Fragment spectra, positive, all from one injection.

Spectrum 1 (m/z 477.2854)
pk 81.070 9 [C6H9+] | pk 95.086 15 [C7H11+] | pk 107.086 6 [C8H11+]
pk 109.101 9 [C8H13+] | pk 121.101 10 [C9H13+] | pk 135.117 16 [C10H15+]
pk 140.068 8 | pk 147.117 14 [C11H15+] | pk 149.133 10 [C11H17+]
pk 159.117 8 [C12H15+] | pk 161.133 12 [C12H17+] | pk 173.133 10 [C13H17+]
pk 175.148 11 [C13H19+] | pk 187.148 11 [C14H19+] | pk 201.164 15 [C15H21+]
pk 227.180 9 [C17H23+] | pk 231.211 7 | pk 257.226 25
pk 283.242 100 [C21H31+] | pk 284.245 7 | pk 301.179 6
pk 301.252 51 [C21H33O+]
Result: Level 3: related to the [M+H]+ ion of a known compound, CC(C(=O)Oc1coc(CO)cc1=O)C1CCC2C3CCC4CC(O)CCC4(C)C3CC(O)C12C, with -C (-12.0000 Da). Formula C27H40O7, [M+H]+. Treat the relationship as a lead only. Retention 258 s.

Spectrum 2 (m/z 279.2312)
pk 57.070 15 [C4H9+] | pk 60.045 33 | pk 67.055 46 [C5H7+]
pk 69.070 26 [C5H9+] | pk 79.054 15 [C6H7+] | pk 81.070 100 [C6H9+]
pk 93.070 25 [C7H9+] | pk 95.086 70 [C7H11+] | pk 99.081 26 [C6H11O+]
pk 107.086 27 [C8H11+] | pk 109.101 32 [C8H13+] | pk 117.070 17 [C9H9+]
pk 121.101 27 [C9H13+] | pk 123.117 24 [C9H15+] | pk 135.117 16 [C10H15+]
pk 144.066 16 | pk 149.024 22 | pk 159.117 34
pk 161.133 31 [C12H17+] | pk 165.091 47 [C10H13O2+] | pk 181.072 48
pk 279.231 60 [C18H31O2+ (precursor)]
Result: Ion formula C18H31O2+; adduct and structure open. Confidence 0.99. Retention 259 s.

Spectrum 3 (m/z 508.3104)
pk 59.050 15 [C3H7O+] | pk 67.055 20 [C5H7+] | pk 69.070 10 [C5H9+]
pk 81.070 31 [C6H9+] | pk 83.086 7 [C6H11+] | pk 93.070 8 [C7H9+]
pk 95.086 33 [C7H11+] | pk 97.101 10 [C7H13+] | pk 107.086 9 [C8H11+]
pk 109.101 20 [C8H13+] | pk 121.101 11 [C9H13+] | pk 123.117 14 [C9H15+]
pk 125.096 7 [C8H13O+] | pk 135.117 11 [C10H15+] | pk 137.133 8 [C10H17+]
pk 141.019 11 [C6H5O4+] | pk 189.112 11 [C9H17O4+] | pk 203.128 7 [C10H19O4+]
pk 261.221 15 [C18H29O+] | pk 279.232 100 [C18H31O2+] | pk 280.235 8
pk 297.242 31 [C18H33O3+]
Result: Likely formula C24H42O10 ([M+NH4]+, ion C24H46NO10+). Likely class: Fatty Acyls. Confidence 0.97. Retention 260 s.
Chance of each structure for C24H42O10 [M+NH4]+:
12-Hydroxy-13-O-glucuronoside-octadec-9Z-enoate, CCCCCC(O)C(CC=CCCCCCCCC(=O)O)OC1OC(C(=O)O)C(O)C(O)C1O 0.11
12-O-Glucuronoside-13-hydroxyoctadec-9Z-enoate, CCCCCC(OC1OC(C(=O)O)C(O)C(O)C1O)C(O)CC=CCCCCCCCC(=O)O 0.11
9-Hydroxy-10-O-glucuronoside-12Z-octadecenoate, CCCCCC=CCC(OC1OC(C(=O)O)C(O)C(O)C1O)C(O)CCCCCCCC(=O)O 0.06
10-Hydroxy-octadec-12Z-enoate-9-glucuronide, CCCCCC=CCC(O)C(CCCCCCCC(=O)O)OC1OC(C(=O)O)C(O)C(O)C1O 0.04
other 0.68

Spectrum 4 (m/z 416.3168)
pk 76.040 100 [C2H6NO2+] | pk 81.070 14 [C6H9+] | pk 85.065 18 [C5H9O+]
pk 95.086 12 [C7H11+] | pk 105.070 7 [C8H9+] | pk 107.086 11 [C8H11+]
pk 109.101 9 [C8H13+] | pk 119.086 7 [C9H11+] | pk 121.101 9 [C9H13+]
pk 133.101 7 [C10H13+] | pk 135.117 13 [C10H15+] | pk 147.117 7 [C11H15+]
pk 149.133 10 [C11H17+] | pk 159.117 23 [C12H15+] | pk 161.133 9 [C12H17+]
pk 187.148 8 [C14H19+] | pk 205.123 19 [C13H17O2+] | pk 213.165 11 [C16H21+]
pk 215.180 8 [C16H23+] | pk 323.273 35 [C24H35+ (C2H7NO3 lost)] | pk 341.285 24 [C24H37O+ (C2H5NO2 lost)]
pk 416.316 29 [C26H42NO3+ (precursor)]
Result: Ion formula C26H42NO3+; adduct and structure open. Likely class: Steroids and steroid derivatives. Confidence 1.00. Retention 260 s.

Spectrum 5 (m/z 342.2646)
pk 57.070 1 | pk 60.081 10 [C3H10N+] | pk 81.070 3
pk 83.086 3 | pk 85.029 100 [C4H5O2+] | pk 95.086 7 [C7H11+]
pk 97.065 1 | pk 97.101 2 | pk 99.044 38 [C5H7O2+]
pk 107.085 3 | pk 109.101 3 | pk 121.101 2
pk 135.117 1 | pk 141.091 3 | pk 144.102 3
pk 163.148 4 | pk 181.159 8 [C12H21O+] | pk 197.081 4
pk 199.169 3 | pk 240.233 3 | pk 283.190 15 [C16H27O4+ (C3H9N lost)]
pk 342.264 50 [C19H36NO4+ (precursor)]
Result: [M+H]+ of CAR 12:1, C19H35NO4 (rule-based lipid annotation). Retention 262 s.

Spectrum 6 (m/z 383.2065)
pk 69.034 30 [C4H5O+] | pk 81.070 16 [C6H9+] | pk 95.086 27 [C7H11+]
pk 113.060 26 [C6H9O2+] | pk 137.060 18 [C8H9O2+] | pk 207.102 53 [C12H15O3+]
pk 225.112 70 [C12H17O4+] | pk 231.138 17 [C15H19O2+] | pk 245.117 18
pk 249.149 23 [C15H21O3+] | pk 253.107 64 [C13H17O5+] | pk 259.132 20
pk 271.116 16 | pk 273.149 23 [C17H21O3+] | pk 277.107 17
pk 277.144 29 [C16H21O4+] | pk 291.159 33 [C17H23O4+ (C3H8O3 lost)] | pk 301.179 44 [C19H25O3+ (CH6O4 lost)]
pk 319.191 29 [C19H27O4+ (CH2O2 + H2O lost)] | pk 329.175 40 [C20H25O4+ (3 H2O lost)] | pk 347.186 100 [C20H27O5+ (2 H2O lost)]
pk 365.196 26 [C20H29O6+ (H2O lost)]
Result: Precursor ion composition C20H31O7+; no structure assigned. Retention 263 s.

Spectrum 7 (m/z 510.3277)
pk 57.070 20 [C4H9+] | pk 69.070 26 [C5H9+] | pk 71.086 20 [C5H11+]
pk 81.070 29 [C6H9+] | pk 83.086 37 [C6H11+] | pk 95.086 28 [C7H11+]
pk 97.101 44 [C7H13+] | pk 109.101 22 [C8H13+] | pk 111.117 23 [C8H15+]
pk 121.101 11 [C9H13+] | pk 123.117 15 [C9H15+] | pk 125.133 11 [C9H17+]
pk 133.101 12 [C10H13+] | pk 141.018 24 [C6H5O4+] | pk 141.127 13 [C9H17O+]
pk 147.117 10 [C11H15+] | pk 155.143 17 [C10H19O+] | pk 161.133 12 [C12H17+]
pk 245.227 34 [C18H29+] | pk 263.237 45 [C18H31O+] | pk 281.247 55 [C18H33O2+]
pk 299.258 100 [C18H35O3+]
Result: Likely formula C24H44O10 ([M+NH4]+, ion C24H48NO10+). Confidence 0.93. Retention 264 s.

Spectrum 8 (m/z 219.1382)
pk 56.050 65 | pk 91.054 7 [C7H7+] | pk 97.076 13
pk 99.092 4 | pk 105.070 5 [C8H9+] | pk 117.070 17 [C9H9+]
pk 121.065 17 [C8H9O+ (C6H10O lost)] | pk 125.071 3 | pk 131.086 5 [C10H11+ (C4H8O2 lost)]
pk 145.065 3 | pk 145.101 7 [C11H13+ (C3H6O2 lost)] | pk 149.060 5 [C9H9O2+ (C5H10 lost)]
pk 155.086 3 | pk 159.092 4 | pk 159.117 100 [C12H15+ (C2H4O2 lost)]
pk 160.120 4 | pk 163.075 9 [C10H11O2+ (C4H8 lost)] | pk 173.096 11 [C12H13O+ (C2H6O lost)]
pk 177.091 51 [C11H13O2+ (C3H6 lost)] | pk 187.087 4 | pk 191.107 11 [C12H15O2+ (C2H4 lost)]
pk 219.136 11 [C14H19O2+ (precursor)]
Result: Ion formula C14H19O2+; adduct and structure open. Confidence 1.00. Retention 264 s.

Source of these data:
Organism: Homo sapiens
Instrument: Q Exactive
Preparation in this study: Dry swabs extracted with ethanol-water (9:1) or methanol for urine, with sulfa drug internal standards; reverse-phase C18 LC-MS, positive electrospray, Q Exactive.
Extract: methanol
Method: C18 positive ESI, Q Exactive
Clinical group: healthy
Material: urine
Project: Amerindians UrbanizationGradient
Accession: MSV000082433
